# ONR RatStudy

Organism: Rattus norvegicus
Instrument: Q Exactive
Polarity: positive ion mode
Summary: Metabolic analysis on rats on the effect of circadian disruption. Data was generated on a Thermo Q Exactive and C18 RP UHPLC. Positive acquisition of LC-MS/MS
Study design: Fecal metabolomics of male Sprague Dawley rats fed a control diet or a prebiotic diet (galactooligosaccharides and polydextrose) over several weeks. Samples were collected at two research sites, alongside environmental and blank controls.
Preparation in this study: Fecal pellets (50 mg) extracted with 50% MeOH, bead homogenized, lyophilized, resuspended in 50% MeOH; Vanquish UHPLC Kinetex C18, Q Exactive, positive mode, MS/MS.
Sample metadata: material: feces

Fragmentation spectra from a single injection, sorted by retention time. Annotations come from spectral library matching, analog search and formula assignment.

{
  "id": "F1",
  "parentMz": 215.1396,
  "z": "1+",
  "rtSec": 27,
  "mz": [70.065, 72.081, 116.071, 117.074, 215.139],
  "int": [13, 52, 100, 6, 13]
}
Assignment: [M+H]+ of Valylproline (C10H18N2O3); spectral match. CC(C)C(N)C(=O)N1CCCC1C(=O)O.
Peaks: 215.139 C10H19N2O3+ (precursor); 116.071 C5H10NO2+ (*N1CCCC1C(=O)O); 72.081 C4H10N+ valine immonium; 70.065 C4H8N+ pyrrolinium (proline/pyrrolidine immonium)

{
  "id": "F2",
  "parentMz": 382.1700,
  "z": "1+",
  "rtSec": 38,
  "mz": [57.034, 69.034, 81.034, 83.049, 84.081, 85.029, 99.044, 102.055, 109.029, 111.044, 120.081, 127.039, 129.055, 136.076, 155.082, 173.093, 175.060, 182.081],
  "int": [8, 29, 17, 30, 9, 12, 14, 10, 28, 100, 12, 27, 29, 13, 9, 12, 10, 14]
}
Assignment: Ion C15H28NO10+, likely [M+NH4]+ of C15H24O10; structure open.
Peaks: 182.081 C9H12NO3+; 175.060 C7H11O5+; 129.055 C6H9O3+; 127.039 C6H7O3+; 111.044 C6H7O2+; 109.029 C6H5O2+; 99.044 C5H7O2+; 85.029 C4H5O2+; 83.049 C5H7O+; 81.034 C5H5O+; 69.034 C4H5O+; 57.034 C3H5O+

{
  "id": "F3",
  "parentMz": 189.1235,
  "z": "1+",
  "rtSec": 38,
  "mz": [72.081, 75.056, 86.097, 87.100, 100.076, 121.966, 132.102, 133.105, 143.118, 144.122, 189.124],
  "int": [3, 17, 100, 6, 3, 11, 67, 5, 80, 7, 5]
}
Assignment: The ion is C8H17N2O3+.
Peaks: 189.124 C8H17N2O3+ (precursor); 143.118 C7H15N2O+; 132.102 C6H14NO2+; 86.097 C5H12N+; 75.056 C2H7N2O+

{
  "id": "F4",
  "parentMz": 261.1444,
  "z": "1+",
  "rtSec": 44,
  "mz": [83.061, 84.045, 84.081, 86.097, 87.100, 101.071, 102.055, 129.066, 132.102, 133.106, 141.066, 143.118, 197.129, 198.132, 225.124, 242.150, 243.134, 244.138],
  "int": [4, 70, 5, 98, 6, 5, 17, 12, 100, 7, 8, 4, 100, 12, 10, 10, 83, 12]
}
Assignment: Ion C11H21N2O5+, likely [M+H]+ of C11H20N2O5; structure open.
Peaks: 243.134 C11H19N2O4+; 225.124 C11H17N2O3+; 197.129 C10H17N2O2+; 143.118 C7H15N2O+; 141.066 C6H9N2O2+; 132.102 C6H14NO2+; 129.066 C5H9N2O2+; 102.055 C4H8NO2+; 101.071 C4H9N2O+; 86.097 C5H12N+; 84.081 C5H10N+; 84.045 C4H6NO+; 83.061 C4H7N2+
Chance of each structure for C11H20N2O5 [M+H]+: 43% glutamylisoleucine, CCC(C)C(NC(=O)C(N)CCC(=O)O)C(=O)O; 3% Glu-Leu, CC(C)CC(NC(=O)C(N)CCC(=O)O)C(=O)O; 3% gamma-Glu-Ile, CCC(C)C(NC(=O)CCC(N)C(=O)O)C(=O)O; 51% something else

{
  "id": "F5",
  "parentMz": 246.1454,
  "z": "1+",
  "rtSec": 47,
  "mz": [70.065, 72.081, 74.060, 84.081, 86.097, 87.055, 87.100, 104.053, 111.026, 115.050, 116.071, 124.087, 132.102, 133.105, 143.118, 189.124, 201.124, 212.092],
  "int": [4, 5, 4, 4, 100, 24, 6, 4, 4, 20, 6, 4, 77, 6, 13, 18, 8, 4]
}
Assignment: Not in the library, but it fragments like aspartylleucine (CC(C)CC(NC(=O)C(N)CC(=O)O)C(=O)O) offset by -0.9840 = +HN -O. So [M+H]+ of C10H19N3O4. Probably O replaced by NH (such as acid to amide); the site is not known. The link is tentative.
Peaks: 201.124 C9H17N2O3+; 189.124 C8H17N2O3+; 143.118 C7H15N2O+; 132.102 C6H14NO2+; 116.071 C5H10NO2+; 115.050 C4H7N2O2+; 87.055 C3H7N2O+; 86.097 C5H12N+; 84.081 C5H10N+; 74.060 C3H8NO+; 72.081 C4H10N+; 70.065 C4H8N+

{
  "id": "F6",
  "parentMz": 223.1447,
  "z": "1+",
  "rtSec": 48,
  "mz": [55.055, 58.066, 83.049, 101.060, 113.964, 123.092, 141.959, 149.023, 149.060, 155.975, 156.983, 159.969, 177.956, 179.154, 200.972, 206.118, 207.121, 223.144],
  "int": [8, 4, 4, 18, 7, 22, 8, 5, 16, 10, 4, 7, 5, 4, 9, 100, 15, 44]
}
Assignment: The ion is C12H19N2O2+.
Peaks: 223.144 C12H19N2O2+ (precursor); 206.118 C12H16NO2+; 179.154 C11H19N2+; 149.060 C9H9O2+; 123.092 C7H11N2+; 101.060 C5H9O2+; 83.049 C5H7O+; 58.066 C3H8N+; 55.055 C4H7+

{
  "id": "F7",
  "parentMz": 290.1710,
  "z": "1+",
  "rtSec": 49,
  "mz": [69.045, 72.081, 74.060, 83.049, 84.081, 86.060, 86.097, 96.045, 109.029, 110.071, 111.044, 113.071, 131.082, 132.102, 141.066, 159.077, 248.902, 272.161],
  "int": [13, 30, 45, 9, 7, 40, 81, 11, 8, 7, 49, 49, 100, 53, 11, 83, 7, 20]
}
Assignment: Ion C12H24N3O5+, likely [M+H]+ of C12H23N3O5; structure open.
Peaks: 272.161 C12H22N3O4+; 159.077 C6H11N2O3+; 141.066 C6H9N2O2+; 132.102 C6H14NO2+; 131.082 C5H11N2O2+; 113.071 C5H9N2O+; 111.044 C6H7O2+; 110.071 C5H8N3+; 109.029 C6H5O2+; 96.045 C5H6NO+; 86.097 C5H12N+; 86.060 C4H8NO+; 84.081 C5H10N+; 83.049 C5H7O+; 74.060 C3H8NO+; 72.081 C4H10N+; 69.045 C3H5N2+
Chance of each structure for C12H23N3O5 [M+H]+: 12% Gly-Thr-Leu, CC(C)CC(NC(=O)C(NC(=O)CN)C(C)O)C(=O)O; 3% Ser-Ala-Leu, CC(C)CC(NC(=O)C(C)NC(=O)C(N)CO)C(=O)O; 85% something else

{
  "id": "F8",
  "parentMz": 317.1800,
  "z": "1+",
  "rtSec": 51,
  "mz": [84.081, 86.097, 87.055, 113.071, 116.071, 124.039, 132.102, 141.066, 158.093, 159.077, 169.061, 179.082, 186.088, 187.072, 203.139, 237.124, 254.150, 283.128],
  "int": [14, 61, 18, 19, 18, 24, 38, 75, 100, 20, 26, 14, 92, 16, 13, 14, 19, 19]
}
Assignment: Ion C13H25N4O5+, likely [M+H]+ of C13H24N4O5; structure open.
Peaks: 254.150 C12H20N3O3+; 237.124 C12H17N2O3+; 203.139 C9H19N2O3+; 187.072 C7H11N2O4+; 186.088 C7H12N3O3+; 169.061 C7H9N2O3+; 159.077 C6H11N2O3+; 158.093 C6H12N3O2+; 141.066 C6H9N2O2+; 132.102 C6H14NO2+; 124.039 C6H6NO2+; 116.071 C5H10NO2+; 113.071 C5H9N2O+; 87.055 C3H7N2O+; 86.097 C5H12N+; 84.081 C5H10N+
Chance of each structure for C13H24N4O5 [M+H]+: 11% Asn-Ala-Ile, CCC(C)C(NC(=O)C(C)NC(=O)C(N)CC(N)=O)C(=O)O; 11% Asn-Ala-Leu, CC(C)CC(NC(=O)C(C)NC(=O)C(N)CC(N)=O)C(=O)O; 78% something else

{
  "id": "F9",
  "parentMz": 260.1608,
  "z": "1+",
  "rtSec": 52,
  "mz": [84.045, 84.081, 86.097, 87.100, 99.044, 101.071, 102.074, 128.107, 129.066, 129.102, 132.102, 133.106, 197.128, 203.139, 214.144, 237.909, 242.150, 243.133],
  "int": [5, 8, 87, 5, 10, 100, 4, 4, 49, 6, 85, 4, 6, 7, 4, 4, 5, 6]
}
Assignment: Ion C11H22N3O4+, likely [M+H]+ of C11H21N3O4; structure open.
Peaks: 243.133 C11H19N2O4+; 242.150 C11H20N3O3+; 203.139 C9H19N2O3+; 197.128 C10H17N2O2+; 132.102 C6H14NO2+; 129.102 C6H13N2O+; 129.066 C5H9N2O2+; 101.071 C4H9N2O+; 99.044 C5H7O2+; 86.097 C5H12N+; 84.081 C5H10N+; 84.045 C4H6NO+

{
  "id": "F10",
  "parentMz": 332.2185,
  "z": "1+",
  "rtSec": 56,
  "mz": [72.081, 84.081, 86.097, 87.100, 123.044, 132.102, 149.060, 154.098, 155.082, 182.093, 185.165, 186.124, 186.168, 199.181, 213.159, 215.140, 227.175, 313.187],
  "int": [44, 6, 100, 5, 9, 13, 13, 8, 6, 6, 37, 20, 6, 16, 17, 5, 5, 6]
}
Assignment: Ion C15H30N3O5+, likely [M+H]+ of C15H29N3O5; structure open.
Peaks: 227.175 C12H23N2O2+; 215.140 C10H19N2O3+; 213.159 C11H21N2O2+; 199.181 C11H23N2O+; 186.124 C8H16N3O2+; 185.165 C10H21N2O+; 182.093 C8H12N3O2+; 155.082 C7H11N2O2+; 154.098 C7H12N3O+; 149.060 C9H9O2+; 132.102 C6H14NO2+; 123.044 C7H7O2+; 86.097 C5H12N+; 84.081 C5H10N+; 72.081 C4H10N+
Chance of each structure for C15H29N3O5 [M+H]+: 9% Leu-Val-Thr, CC(C)CC(N)C(=O)NC(C(=O)NC(C(=O)O)C(C)O)C(C)C; 3% Ile-Val-Thr, CCC(C)C(N)C(=O)NC(C(=O)NC(C(=O)O)C(C)O)C(C)C; 88% something else

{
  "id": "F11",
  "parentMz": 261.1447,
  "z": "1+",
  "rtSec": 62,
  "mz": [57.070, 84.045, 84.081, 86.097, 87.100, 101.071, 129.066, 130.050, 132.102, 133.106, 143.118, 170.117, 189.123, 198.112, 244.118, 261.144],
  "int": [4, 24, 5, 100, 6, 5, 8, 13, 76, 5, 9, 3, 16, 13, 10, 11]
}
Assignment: Formula C11H20N2O5, ion [M+H]+. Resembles gamma-Glutamylleucine (CC(C)CC(NC(=O)CCC(N)C(=O)O)C(=O)O) but not peak for peak; possibly an isomer.
Peaks: 261.144 C11H21N2O5+ (precursor); 244.118 C11H18NO5+; 198.112 C10H16NO3+; 170.117 C9H16NO2+; 132.102 C6H14NO2+; 130.050 C5H8NO3+; 86.097 C5H12N+; 84.045 C4H6NO+

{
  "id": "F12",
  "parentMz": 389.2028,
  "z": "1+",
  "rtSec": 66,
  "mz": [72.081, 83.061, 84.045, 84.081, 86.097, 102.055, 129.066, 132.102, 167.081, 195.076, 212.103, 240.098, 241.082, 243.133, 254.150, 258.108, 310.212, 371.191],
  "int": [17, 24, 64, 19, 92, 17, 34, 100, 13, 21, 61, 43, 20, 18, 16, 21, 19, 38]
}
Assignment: Ion C16H29N4O7+, likely [M+H]+ of C16H28N4O7; structure open.
Peaks: 371.191 C16H27N4O6+; 258.108 C10H16N3O5+; 254.150 C12H20N3O3+; 243.133 C11H19N2O4+; 241.082 C10H13N2O5+; 240.098 C10H14N3O4+; 212.103 C9H14N3O3+; 195.076 C9H11N2O3+; 167.081 C8H11N2O2+; 132.102 C6H14NO2+; 129.066 C5H9N2O2+; 102.055 C4H8NO2+; 86.097 C5H12N+; 84.081 C5H10N+; 84.045 C4H6NO+; 83.061 C4H7N2+; 72.081 C4H10N+
Chance of each structure for C16H28N4O7 [M+H]+: 34% Gln-Glu-Leu, CC(C)CC(NC(=O)C(CCC(=O)O)NC(=O)C(N)CCC(N)=O)C(=O)O; 9% Gln-Glu-Ile, CCC(C)C(NC(=O)C(CCC(=O)O)NC(=O)C(N)CCC(N)=O)C(=O)O; 8% Glu-Gln-Leu, CC(C)CC(NC(=O)C(CCC(N)=O)NC(=O)C(N)CCC(=O)O)C(=O)O; 49% something else

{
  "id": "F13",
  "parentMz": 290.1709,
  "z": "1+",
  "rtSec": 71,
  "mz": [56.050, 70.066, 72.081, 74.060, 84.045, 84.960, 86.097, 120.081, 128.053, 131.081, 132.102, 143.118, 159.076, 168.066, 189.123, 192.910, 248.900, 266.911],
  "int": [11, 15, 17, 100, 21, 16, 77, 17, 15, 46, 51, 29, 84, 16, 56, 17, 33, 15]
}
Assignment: Ion C12H24N3O5+, likely [M+H]+ of C12H23N3O5; structure open.
Peaks: 189.123 C8H17N2O3+; 159.076 C6H11N2O3+; 143.118 C7H15N2O+; 132.102 C6H14NO2+; 131.081 C5H11N2O2+; 120.081 C8H10N+; 86.097 C5H12N+; 84.045 C4H6NO+; 74.060 C3H8NO+; 72.081 C4H10N+; 70.066 C4H8N+; 56.050 C3H6N+

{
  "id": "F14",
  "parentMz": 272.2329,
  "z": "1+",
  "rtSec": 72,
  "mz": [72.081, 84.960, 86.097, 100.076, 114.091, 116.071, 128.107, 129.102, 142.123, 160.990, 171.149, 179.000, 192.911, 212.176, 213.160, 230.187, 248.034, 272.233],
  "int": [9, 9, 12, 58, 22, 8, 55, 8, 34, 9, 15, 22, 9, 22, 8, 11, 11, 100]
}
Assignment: The ion is C14H30N3O2+.
Peaks: 272.233 C14H30N3O2+ (precursor); 230.187 C11H24N3O2+; 213.160 C11H21N2O2+; 212.176 C11H22N3O+; 171.149 C9H19N2O+; 142.123 C8H16NO+; 129.102 C6H13N2O+; 128.107 C7H14NO+; 116.071 C5H10NO2+; 114.091 C6H12NO+; 100.076 C5H10NO+; 86.097 C5H12N+; 72.081 C4H10N+

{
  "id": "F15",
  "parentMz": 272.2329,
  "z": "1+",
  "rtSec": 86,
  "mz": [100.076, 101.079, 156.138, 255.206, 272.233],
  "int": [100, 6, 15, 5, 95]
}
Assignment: Ion C14H30N3O2+, likely [M+H]+ of C14H29N3O2; structure open.
Peaks: 272.233 C14H30N3O2+ (precursor); 255.206 C14H27N2O2+; 156.138 C9H18NO+; 100.076 C5H10NO+

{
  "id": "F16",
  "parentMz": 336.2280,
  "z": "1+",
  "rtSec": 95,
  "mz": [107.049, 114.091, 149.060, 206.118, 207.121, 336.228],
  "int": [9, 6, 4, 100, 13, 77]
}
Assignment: Ion C18H30N3O3+, likely [M+H]+ of C18H29N3O3; structure open.
Peaks: 336.228 C18H30N3O3+ (precursor); 206.118 C12H16NO2+; 149.060 C9H9O2+; 114.091 C6H12NO+; 107.049 C7H7O+
Chance of each structure for C18H29N3O3 [M+H]+: 22% CC(=O)NCCCCNCCCNC(=O)CCc1ccc(O)cc1 (in silico); 78% something else

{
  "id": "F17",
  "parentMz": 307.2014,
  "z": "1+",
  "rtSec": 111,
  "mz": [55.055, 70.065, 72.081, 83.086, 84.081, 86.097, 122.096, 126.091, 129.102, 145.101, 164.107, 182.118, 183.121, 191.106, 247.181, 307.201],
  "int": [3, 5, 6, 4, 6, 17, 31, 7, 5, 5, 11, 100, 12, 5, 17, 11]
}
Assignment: Tentative composition C17H27N2O3+.
Peaks: 307.201 C17H27N2O3+ (precursor); 247.181 C15H23N2O+; 191.106 C12H15O2+; 182.118 C10H16NO2+; 164.107 C10H14NO+; 145.101 C11H13+; 129.102 C6H13N2O+; 126.091 C7H12NO+; 122.096 C8H12N+; 86.097 C5H12N+; 84.081 C5H10N+; 72.081 C4H10N+; 70.065 C4H8N+

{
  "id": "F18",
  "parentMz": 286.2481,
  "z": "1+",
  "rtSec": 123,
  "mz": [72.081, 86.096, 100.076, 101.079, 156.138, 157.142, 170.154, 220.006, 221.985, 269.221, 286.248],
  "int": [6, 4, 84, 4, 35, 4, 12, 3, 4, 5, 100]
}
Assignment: Ion C15H32N3O2+, likely [M+H]+ of C15H31N3O2; structure open.
Peaks: 286.248 C15H32N3O2+ (precursor); 269.221 C15H29N2O2+; 170.154 C10H20NO+; 156.138 C9H18NO+; 100.076 C5H10NO+; 86.096 C5H12N+; 72.081 C4H10N+
Chance of each structure for C15H31N3O2 [M+H]+: 9% CCCCCC(=O)NCCCCNCCCNC(C)=O (in silico); 4% CC(=O)NCCCCNCCCNC(=O)C(C)C(C)C (in silico); 4% CCCCCC(=O)NCCCNCCCCNC(C)=O (in silico); 3% CC(=O)NCCCNCCCCNC(=O)C(C)C(C)C (in silico); 80% something else

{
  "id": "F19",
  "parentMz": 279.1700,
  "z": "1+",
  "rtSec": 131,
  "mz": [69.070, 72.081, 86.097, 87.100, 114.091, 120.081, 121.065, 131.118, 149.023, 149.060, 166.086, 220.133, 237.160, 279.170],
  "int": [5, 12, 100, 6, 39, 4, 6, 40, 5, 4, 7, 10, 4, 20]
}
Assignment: The ion is C15H23N2O3+. This ion alone may not settle the call.
Peaks: 279.170 C15H23N2O3+ (precursor); 220.133 C13H18NO2+; 166.086 C9H12NO2+; 149.023 C8H5O3+; 131.118 C6H15N2O+; 121.065 C8H9O+; 120.081 C8H10N+; 114.091 C6H12NO+; 86.097 C5H12N+; 72.081 C4H10N+; 69.070 C5H9+

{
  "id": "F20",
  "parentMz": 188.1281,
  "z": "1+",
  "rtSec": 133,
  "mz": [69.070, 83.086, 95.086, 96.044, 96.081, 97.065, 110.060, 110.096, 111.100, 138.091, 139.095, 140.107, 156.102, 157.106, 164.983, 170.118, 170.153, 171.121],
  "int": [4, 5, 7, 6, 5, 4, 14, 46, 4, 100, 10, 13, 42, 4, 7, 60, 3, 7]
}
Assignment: Ion C9H18NO3+, likely [M+H]+ of C9H17NO3; structure open.
Peaks: 170.118 C9H16NO2+; 156.102 C8H14NO2+; 140.107 C8H14NO+; 138.091 C8H12NO+; 110.096 C7H12N+; 110.060 C6H8NO+; 96.081 C6H10N+; 96.044 C5H6NO+; 95.086 C7H11+; 83.086 C6H11+; 69.070 C5H9+

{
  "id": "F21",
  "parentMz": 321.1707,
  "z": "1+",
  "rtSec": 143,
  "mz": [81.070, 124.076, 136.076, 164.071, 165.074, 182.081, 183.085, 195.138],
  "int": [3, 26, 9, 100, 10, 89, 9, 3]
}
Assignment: No confident match or formula.

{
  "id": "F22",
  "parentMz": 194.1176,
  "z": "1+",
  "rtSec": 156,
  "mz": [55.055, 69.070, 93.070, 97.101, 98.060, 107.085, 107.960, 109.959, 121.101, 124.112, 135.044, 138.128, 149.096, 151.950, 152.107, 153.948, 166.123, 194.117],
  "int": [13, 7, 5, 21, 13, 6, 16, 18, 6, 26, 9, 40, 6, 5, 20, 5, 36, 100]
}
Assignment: The ion is C11H16NO2+.
Peaks: 194.117 C11H16NO2+ (precursor); 166.123 C10H16NO+; 152.107 C9H14NO+; 149.096 C10H13O+; 138.128 C9H16N+; 135.044 C8H7O2+; 124.112 C8H14N+; 121.101 C9H13+; 107.085 C8H11+; 98.060 C5H8NO+; 97.101 C7H13+; 93.070 C7H9+; 69.070 C5H9+; 55.055 C4H7+

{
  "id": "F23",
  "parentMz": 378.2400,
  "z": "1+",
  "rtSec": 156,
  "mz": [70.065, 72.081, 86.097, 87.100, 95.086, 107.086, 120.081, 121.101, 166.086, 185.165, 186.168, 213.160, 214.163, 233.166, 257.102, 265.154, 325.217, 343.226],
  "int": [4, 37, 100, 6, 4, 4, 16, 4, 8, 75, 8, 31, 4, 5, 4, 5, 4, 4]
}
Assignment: Ion C20H32N3O4+, likely [M+H]+ of C20H31N3O4; structure open. Class: Polypeptides.
Peaks: 265.154 C14H21N2O3+; 233.166 C14H21N2O+; 213.160 C11H21N2O2+; 185.165 C10H21N2O+; 166.086 C9H12NO2+; 120.081 C8H10N+; 86.097 C5H12N+; 72.081 C4H10N+; 70.065 C4H8N+
Chance of each structure for C20H31N3O4 [M+H]+: 44% Ile-Val-Phe, CCC(C)C(N)C(=O)NC(C(=O)NC(Cc1ccccc1)C(=O)O)C(C)C; 4% Leu-Val-Phe, CC(C)CC(N)C(=O)NC(C(=O)NC(Cc1ccccc1)C(=O)O)C(C)C; 3% Val-Ile-Phe, CCC(C)C(NC(=O)C(N)C(C)C)C(=O)NC(Cc1ccccc1)C(=O)O; 49% something else

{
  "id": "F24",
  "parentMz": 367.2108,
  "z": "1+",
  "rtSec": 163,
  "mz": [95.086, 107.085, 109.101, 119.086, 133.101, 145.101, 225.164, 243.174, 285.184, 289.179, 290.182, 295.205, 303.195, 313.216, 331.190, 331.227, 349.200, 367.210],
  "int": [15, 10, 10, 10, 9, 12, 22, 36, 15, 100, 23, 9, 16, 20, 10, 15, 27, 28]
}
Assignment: Ion C20H31O6+, likely [M+H]+ of C20H30O6; structure open.
Peaks: 367.210 C20H31O6+ (precursor); 349.200 C20H29O5+; 331.190 C20H27O4+; 303.195 C19H27O3+; 289.179 C18H25O3+; 285.184 C19H25O2+; 243.174 C17H23O+; 225.164 C17H21+; 145.101 C11H13+; 133.101 C10H13+; 119.086 C9H11+; 109.101 C8H13+; 107.085 C8H11+; 95.086 C7H11+

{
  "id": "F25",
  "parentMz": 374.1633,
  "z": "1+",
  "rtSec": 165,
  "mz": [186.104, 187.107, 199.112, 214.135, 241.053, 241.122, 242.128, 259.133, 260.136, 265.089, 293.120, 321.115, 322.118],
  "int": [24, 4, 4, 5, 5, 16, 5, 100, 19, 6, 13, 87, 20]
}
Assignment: Ion C17H28NO6S+, likely [M+NH4]+ of C17H24O6S; structure open.
Peaks: 321.115 C17H21O4S+; 293.120 C16H21O3S+; 265.089 C14H17O3S+; 259.133 C16H19O3+; 241.122 C16H17O2+; 241.053 C11H13O4S+; 186.104 C13H14O+•

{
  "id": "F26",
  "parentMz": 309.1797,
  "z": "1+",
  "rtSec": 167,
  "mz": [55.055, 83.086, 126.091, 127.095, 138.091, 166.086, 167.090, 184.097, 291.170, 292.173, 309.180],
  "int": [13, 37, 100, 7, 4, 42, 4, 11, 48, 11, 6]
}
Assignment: Level 4: C16H24N2O4 | [M+H]+.
Peaks: 309.180 C16H25N2O4+ (precursor); 291.170 C16H23N2O3+; 184.097 C9H14NO3+; 166.086 C9H12NO2+; 138.091 C8H12NO+; 126.091 C7H12NO+; 83.086 C6H11+; 55.055 C4H7+

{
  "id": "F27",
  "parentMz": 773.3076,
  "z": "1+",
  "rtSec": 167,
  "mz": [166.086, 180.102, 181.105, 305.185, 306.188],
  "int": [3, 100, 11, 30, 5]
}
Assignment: No confident match or formula.

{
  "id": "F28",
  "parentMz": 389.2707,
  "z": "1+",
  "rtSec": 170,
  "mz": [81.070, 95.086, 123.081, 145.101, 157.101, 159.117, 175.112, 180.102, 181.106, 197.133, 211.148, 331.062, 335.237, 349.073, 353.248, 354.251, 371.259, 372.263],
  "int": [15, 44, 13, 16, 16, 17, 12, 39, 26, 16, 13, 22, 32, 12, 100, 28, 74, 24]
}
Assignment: The ion is C24H37O4+.
Peaks: 371.259 C24H35O3+; 353.248 C24H33O2+; 335.237 C24H31O+; 211.148 C16H19+; 197.133 C15H17+; 175.112 C12H15O+; 159.117 C12H15+; 157.101 C12H13+; 145.101 C11H13+; 123.081 C8H11O+; 95.086 C7H11+; 81.070 C6H9+

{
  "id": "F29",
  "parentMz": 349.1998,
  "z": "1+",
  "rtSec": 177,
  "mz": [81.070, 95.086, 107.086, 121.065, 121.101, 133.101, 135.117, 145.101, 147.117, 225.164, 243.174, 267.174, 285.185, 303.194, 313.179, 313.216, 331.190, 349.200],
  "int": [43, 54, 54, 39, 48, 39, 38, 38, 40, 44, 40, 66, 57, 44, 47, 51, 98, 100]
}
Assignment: The ion is C20H29O5+.
Peaks: 349.200 C20H29O5+ (precursor); 331.190 C20H27O4+; 313.179 C20H25O3+; 303.194 C19H27O3+; 285.185 C19H25O2+; 267.174 C19H23O+; 243.174 C17H23O+; 225.164 C17H21+; 147.117 C11H15+; 145.101 C11H13+; 135.117 C10H15+; 133.101 C10H13+; 121.101 C9H13+; 121.065 C8H9O+; 107.086 C8H11+; 95.086 C7H11+; 81.070 C6H9+
